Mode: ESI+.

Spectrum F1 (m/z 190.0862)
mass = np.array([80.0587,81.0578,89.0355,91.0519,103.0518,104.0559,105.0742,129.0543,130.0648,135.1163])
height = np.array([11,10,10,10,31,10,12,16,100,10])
assignment = ["","","","","","","","","C9H8N+ (C2H4O2 lost)",""]
Annotation: Likely formula C11H11NO2 ([M+H]+, ion C11H12NO2+). Class: Indoles and derivatives. (p = 0.94). Retention time: 4.4 min.

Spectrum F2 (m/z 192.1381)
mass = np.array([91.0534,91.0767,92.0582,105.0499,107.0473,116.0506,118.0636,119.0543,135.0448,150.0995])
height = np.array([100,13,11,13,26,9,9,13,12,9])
assignment = ["C7H7+ (C5H11NO lost)","","","","","","","","",""]
Annotation: Composition C12H18NO+; not identified further. (p = 1.00). Retention time: 5.0 min.

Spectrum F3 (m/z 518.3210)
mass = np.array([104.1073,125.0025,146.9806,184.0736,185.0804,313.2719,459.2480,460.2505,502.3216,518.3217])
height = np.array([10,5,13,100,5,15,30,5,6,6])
assignment = ["C5H14NO+","","C2H5NaO4P+","","C9H13O4+","C19H37O3+","C21H41NaO7P+ (C3H9N lost)","","","C24H50NNaO7P+ precursor"]
Annotation: Composition C24H50NNaO7P+; not identified further. Class: Glycerophospholipids. (p = 1.00). Retention time: 6.7 min.

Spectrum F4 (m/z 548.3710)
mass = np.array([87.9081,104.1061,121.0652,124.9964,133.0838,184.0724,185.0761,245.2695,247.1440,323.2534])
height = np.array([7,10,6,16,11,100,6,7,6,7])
assignment = ["","C5H14NO+","C8H9O+","","","","","","C12H24O3P+",""]
Annotation: [M+H]+ of LPC 20:2, C28H54NO7P (rule-based lipid annotation). Retention time: 7.0 min.

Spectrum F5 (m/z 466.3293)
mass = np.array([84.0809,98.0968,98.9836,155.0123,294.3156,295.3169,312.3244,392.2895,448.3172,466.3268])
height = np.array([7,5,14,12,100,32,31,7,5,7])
assignment = ["C5H10N+","C6H12N+","H4O4P+","","C20H40N+ (C3H9O6P lost)","","C20H42NO+ (C3H7O5P lost)","C20H43NO4P+ (C3H6O2 lost)","C23H47NO5P+ (H2O lost)","C23H49NO6P+ precursor"]
Annotation: Likely formula C23H48NO6P ([M+H]+, ion C23H49NO6P+). Class: Glycerophospholipids. (p = 0.95). Retention time: 7.6 min.
Ranked candidates for C23H48NO6P [M+H]+: CCCCCCCCC=CCCCCCCCCNCCOP(=O)(O)OCC(O)CO (in silico), p=0.09 | not listed, p=0.91

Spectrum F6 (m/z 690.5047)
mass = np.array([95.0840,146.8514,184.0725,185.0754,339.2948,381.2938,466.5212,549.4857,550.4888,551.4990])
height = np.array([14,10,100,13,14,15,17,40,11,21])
assignment = ["","","","","","","","C35H65O4+ (C2H8NO4P lost)","",""]
Annotation: Composition C37H73NO8P+; not identified further. Class: Glycerophospholipids. (p = 0.96). Retention time: 9.2 min.

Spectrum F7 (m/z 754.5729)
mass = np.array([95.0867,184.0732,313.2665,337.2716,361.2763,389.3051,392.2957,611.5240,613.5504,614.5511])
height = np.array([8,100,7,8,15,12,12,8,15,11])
assignment = ["","","","C21H37O3+","C26H35N+•","C25H41O3+","C27H38NO+","","","C40H72NO3+ (C3H9O4P lost)"]
Annotation: Ion formula probably C43H81NO7P+. Class: Glycerophospholipids. (p = 0.63). Retention time: 9.6 min.

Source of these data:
Study organism: Pseudomonas aeruginosa group
MS platform: maXis
Health: cystic fibrosis
Setting: pH 7
Material: sputum culture in artificial CF medium
Study: WinCF pH Experiments
